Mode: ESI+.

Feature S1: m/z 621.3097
215.144 1
223.052 4 C11H12O3P+
271.206 3 C19H27O+
279.112 4 C8H25O6P2+
335.176 5 C19H28O3P+
397.057 1
433.154 2 C19H31O7P2+
453.123 8 C21H27O7P2+
509.186 26 C25H35O7P2+
565.247 18 C29H43O7P2+ (C4H8 lost)
621.310 100 precursor
Best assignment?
Ion C33H51O7P2+, likely [M+H]+ of C33H50O7P2; structure open. Confidence 0.93. Elutes at 4.6 min.
Ranked candidates for C33H50O7P2 [M+H]+: CC(C)(C)c1ccc(OP2OCC3(CO2)COP(=O)(Oc2ccc(C(C)(C)C)cc2C(C)(C)C)OC3)c(C(C)(C)C)c1 30%; CC(C)(C)c1ccc(OP2(=O)OCC3(CO2)COP(=O)(c2ccc(C(C)(C)C)cc2C(C)(C)C)OC3)c(C(C)(C)C)c1 (in silico) 4%; something else 66%

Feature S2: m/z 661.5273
184.073 43 C5H15NO4P+
661.527 100 precursor
Which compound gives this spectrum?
Ion C36H74N2O6P+, likely [M+H]+ of C36H73N2O6P; structure open. Likely class: Sphingolipids. Confidence 0.99. Elutes at 4.7 min.

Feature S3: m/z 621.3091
215.137 1
223.052 3 C11H12O3P+
271.204 2 C19H27O+
279.115 3 C15H20O3P+
335.181 4 C26H23+
397.067 1
433.149 1
453.126 4
509.187 18 C25H35O7P2+
565.251 15
621.307 100 precursor
What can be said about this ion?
Ion C33H51O7P2+, likely [M+H]+ of C33H50O7P2; structure open. Likely class: Benzene and substituted derivatives. Confidence 0.92. Elutes at 5.0 min.
Ranked candidates for C33H50O7P2 [M+H]+: CC(C)(C)c1ccc(OP2OCC3(CO2)COP(=O)(Oc2ccc(C(C)(C)C)cc2C(C)(C)C)OC3)c(C(C)(C)C)c1 30%; CC(C)(C)c1ccc(OP2(=O)OCC3(CO2)COP(=O)(c2ccc(C(C)(C)C)cc2C(C)(C)C)OC3)c(C(C)(C)C)c1 (in silico) 4%; something else 66%

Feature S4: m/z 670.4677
119.085 17 C9H11+
519.367 4 C31H51O6+
653.440 100 C40H61O7+ (NH3 lost)
670.469 54 precursor
Best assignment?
Best ion formula, uncertain: C40H64NO7+. Confidence 0.87. Elutes at 5.4 min.

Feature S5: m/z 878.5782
184.072 5
518.490 7 C34H64NO2+
536.505 11 C34H66NO3+
601.518 100 C39H69O4+
698.564 6 C44H77NO3P+
818.477 6
860.606 18
860.635 7
861.525 4
861.557 12
Annotation?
PI 36:3, C45H81O13P, [M+NH4]+; phosphatidylinositol by its class-specific fragments. Elutes at 5.6 min.

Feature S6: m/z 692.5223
59.064 2
125.001 3
184.073 36 C5H15NO4P+
186.092 2
301.143 17 C18H21O4+
302.134 6
302.148 5
413.267 28 C19H42O7P+
414.264 39
414.290 3
610.308 5
692.513 100 precursor
Identity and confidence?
phosphatidylcholine; PC 29:0; C37H74NO8P; [M+H]+. Elutes at 5.6 min.

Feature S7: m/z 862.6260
264.268 21 C18H34N+
502.498 9 C34H64NO+
520.509 76 C34H66NO2+
538.518 15 C34H68NO3+
682.557 4 C40H76NO7+
844.614 90 C46H86NO12+ (H2O lost)
862.625 100 precursor
Annotation?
Hex2Cer 18:1;O2/16:0, C46H87NO13, [M+H]+ (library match). Double-bond positions are not determined. Compound class: dihexosylceramide. Elutes at 5.9 min.

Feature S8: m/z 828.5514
623.504 2 C41H67O4+
645.482 14
769.475 17 C43H71NaO8P+ (C3H9N lost)
770.564 1
828.550 100 precursor
Identity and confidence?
Ion C46H80NNaO8P+, likely [M+Na]+ of C46H80NO8P; structure open. Likely class: Glycerophospholipids. Confidence 0.92. Elutes at 6.1 min.

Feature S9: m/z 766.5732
184.073 29 C5H15NO4P+
526.329 2 C28H49NO6P+
625.518 13
764.124 1
766.571 100 precursor
Best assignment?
Lipid: PC O-36:5 (C44H80NO7P, [M+H]+). Elutes at 6.5 min.

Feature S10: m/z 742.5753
184.073 29 C5H15NO4P+
502.328 1 C26H49NO6P+
601.518 21 C39H69O4+
740.204 1
742.571 100 precursor
What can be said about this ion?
Level 3: PC O-34:3 | C42H80NO7P | [M+H]+. Sum composition; the individual chains are not resolved. Elutes at 6.5 min.

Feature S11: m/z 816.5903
184.073 12 C5H15NO4P+
550.328 1 C30H49NO6P+
675.547 1 C42H76O4P+
756.543 1
758.564 13 C46H79O6P+•
760.552 1
760.585 1
816.587 100 precursor
What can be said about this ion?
Lipid: PC O-40:8 (C48H82NO7P, [M+H]+). Elutes at 6.5 min.

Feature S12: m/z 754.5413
184.077 5
327.293 8
579.529 5
581.543 18
613.516 100 C40H69O4+
694.520 9
695.516 17
Annotation?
phosphatidylethanolamine; PE 37:4; C42H76NO8P; [M+H]+. Only the total of carbons and double bonds is known. Elutes at 6.6 min.

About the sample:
Sample metadata: method: positive mode QTOF; run type: pooled QC
Project: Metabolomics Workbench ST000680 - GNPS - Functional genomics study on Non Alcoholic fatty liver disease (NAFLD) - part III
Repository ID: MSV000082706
